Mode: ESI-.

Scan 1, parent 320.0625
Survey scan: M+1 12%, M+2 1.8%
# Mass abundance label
110.0244 100 C5H4NO2-
128.0350 24 C5H6NO3-
240.0511 18 C10H10NO6- (loss of CH4O4)
111.0084 10 C5H3O3-
86.0244 7 C3H4NO2-
What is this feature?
C11H14NO10-; most likely C11H15NO10 as [M-H]-. No structure assigned. Class: Carboxylic acids and derivatives. Retention time: 219 s. Energy setting: 35.
Ranked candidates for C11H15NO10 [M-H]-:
- O=C(O)CCC(NC(=O)CC(O)(CC(=O)O)C(=O)O)C(=O)O (47%)
- O=C(O)CCC(NC(=O)C(O)(CC(=O)O)CC(=O)O)C(=O)O (30%)
- none of these (23%)

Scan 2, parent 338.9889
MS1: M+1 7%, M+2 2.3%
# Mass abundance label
96.9693 100 H2O4P-
78.9587 56 O3P-
241.0118 6 C6H10O8P- (loss of H3PO4)
338.9881 6 C6H13O12P2- precursor
158.9257 4
176.9358 3
Which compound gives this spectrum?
C6H13O12P2-; most likely C6H14O12P2 as [M-H]-. No structure assigned. Class: Organooxygen compounds. Retention time: 220 s. Energy setting: 35.
Ranked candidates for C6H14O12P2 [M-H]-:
- Fosfructose, O=P(O)(O)OCC1OC(O)(COP(=O)(O)O)C(O)C1O (30%)
- 1,6-di-O-phosphono-fructose, O=C(COP(=O)(O)O)C(O)C(O)C(O)COP(=O)(O)O (14%)
- Fructose 2,6-bisphosphate, O=P(O)(O)OCC1OC(CO)(OP(=O)(O)O)C(O)C1O (13%)
- none of these (43%)

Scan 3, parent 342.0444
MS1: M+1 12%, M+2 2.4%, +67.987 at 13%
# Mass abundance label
166.0481 100 C6H9NNaO3-
194.0433 87 C7H9NNaO4-
238.0328 80 C8H9NNaO6-
168.0278 47 C5H7NNaO4-
342.0441 33 C11H13NNaO10- precursor
111.0085 23 C5H3O3-
75.0085 20 C2H3O3-
213.0007 13 C6H6NaO7-
220.0228 12 C8H7NNaO5-
169.1076 12
148.0378 11 C6H7NNaO2-
87.0086 11 C3H3O3-
150.1954 11
150.0174 11 C5H5NNaO3-
Which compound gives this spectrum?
C11H13NNaO10-; most likely C11H15NO10 as [M+Na-2H]-. No structure assigned. Class: Carboxylic acids and derivatives. This ion alone may not settle the call. Retention time: 220 s. Energy setting: 35.

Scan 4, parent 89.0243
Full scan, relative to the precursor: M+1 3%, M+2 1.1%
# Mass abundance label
89.0241 100 C3H5O3- precursor
71.0135 3 C3H3O2- (loss of H2O)
87.0085 2
53.9109 1
What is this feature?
C3H5O3-; most likely C3H6O3 as [M-H]-. No structure assigned. Retention time: 221 s. Energy setting: 35.
Ranked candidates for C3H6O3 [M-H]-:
- Lactic acid, CC(O)C(=O)O (37%)
- Dihydroxyacetone, O=C(CO)CO (5%)
- none of these (58%)

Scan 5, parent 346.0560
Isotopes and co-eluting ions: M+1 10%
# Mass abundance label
78.9587 100 O3P-
211.0009 46 C5H8O7P-
134.0467 27 C5H4N5-
96.9694 21 H2O4P-
346.0564 8 C10H13N5O7P- precursor
187.0050 3
109.9940 3
Which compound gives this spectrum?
Ion formula C10H13N5O7P-; adduct and structure open. Class: Purine nucleotides. Retention time: 222 s. Energy setting: 35.

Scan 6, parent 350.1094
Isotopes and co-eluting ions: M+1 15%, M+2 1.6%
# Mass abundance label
87.0085 100 C3H3O3-
98.0608 14 C5H8NO-
170.0455 7 C7H8NO4-
100.0401 3
Best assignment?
C13H20NO10-; most likely C13H21NO10 as [M-H]-. No structure assigned. Retention time: 223 s. Energy setting: 35.
Ranked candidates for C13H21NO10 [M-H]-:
- N-Acetyl-9-O-acetylneuraminic acid, CC(=O)NC1C(O)CC(O)(C(=O)O)OC1C(O)C(O)COC(C)=O (47%)
- 7-O-Acetyl-N-acetylneuraminic acid, CC(=O)NC1C(O)CC(O)(C(=O)O)OC1C(OC(C)=O)C(O)CO (10%)
- CC(=O)NC(C(O)CC(=O)C(=O)O)C(O)C(O)C(O)COC(C)=O (5%)
- CC(=O)NC1C(O)CC(O)(C(=O)O)OC1C(O)C(CO)OC(C)=O (4%)
- CC(=O)NC1C(OC(C)=O)CC(O)(C(=O)O)OC1C(O)C(O)CO (3%)
- none of these (31%)

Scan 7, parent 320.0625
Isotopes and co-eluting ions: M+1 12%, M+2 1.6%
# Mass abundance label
110.0244 100 C5H4NO2-
128.0350 24 C5H6NO3-
240.0511 19 C10H10NO6- (loss of CH4O4)
111.0084 10 C5H3O3-
86.0245 8 C3H4NO2-
Identity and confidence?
C11H14NO10-; most likely C11H15NO10 as [M-H]-. No structure assigned. Class: Carboxylic acids and derivatives. Retention time: 225 s. Energy setting: 35.
Ranked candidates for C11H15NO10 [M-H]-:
- O=C(O)CCC(NC(=O)CC(O)(CC(=O)O)C(=O)O)C(=O)O (47%)
- O=C(O)CCC(NC(=O)C(O)(CC(=O)O)CC(=O)O)C(=O)O (30%)
- none of these (23%)

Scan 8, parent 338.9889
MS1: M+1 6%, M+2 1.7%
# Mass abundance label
96.9693 100 H2O4P-
78.9587 51 O3P-
241.0112 8 C6H10O8P- (loss of H3PO4)
158.9250 5
338.9878 5 C6H13O12P2- precursor
176.9354 3
What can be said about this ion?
C6H13O12P2-; most likely C6H14O12P2 as [M-H]-. No structure assigned. Class: Organooxygen compounds. Retention time: 225 s. Energy setting: 35.
Ranked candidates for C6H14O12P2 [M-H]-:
- Fosfructose, O=P(O)(O)OCC1OC(O)(COP(=O)(O)O)C(O)C1O (30%)
- 1,6-di-O-phosphono-fructose, O=C(COP(=O)(O)O)C(O)C(O)C(O)COP(=O)(O)O (14%)
- Fructose 2,6-bisphosphate, O=P(O)(O)OCC1OC(CO)(OP(=O)(O)O)C(O)C1O (13%)
- none of these (43%)

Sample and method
Source: Homo sapiens
Mass spectrometer: Thermo Fusion Tribrid Orbitrap
Material: colon biopsy
Treatment: none (non-IBD control)
Clinical group: non-IBD control
This injection: sample source: Biopsy; factor: Control; chromatography: Reversed phase; ACQUITY UPLC CSH C18 (100 x 1 mm, 1.7 um)
Study: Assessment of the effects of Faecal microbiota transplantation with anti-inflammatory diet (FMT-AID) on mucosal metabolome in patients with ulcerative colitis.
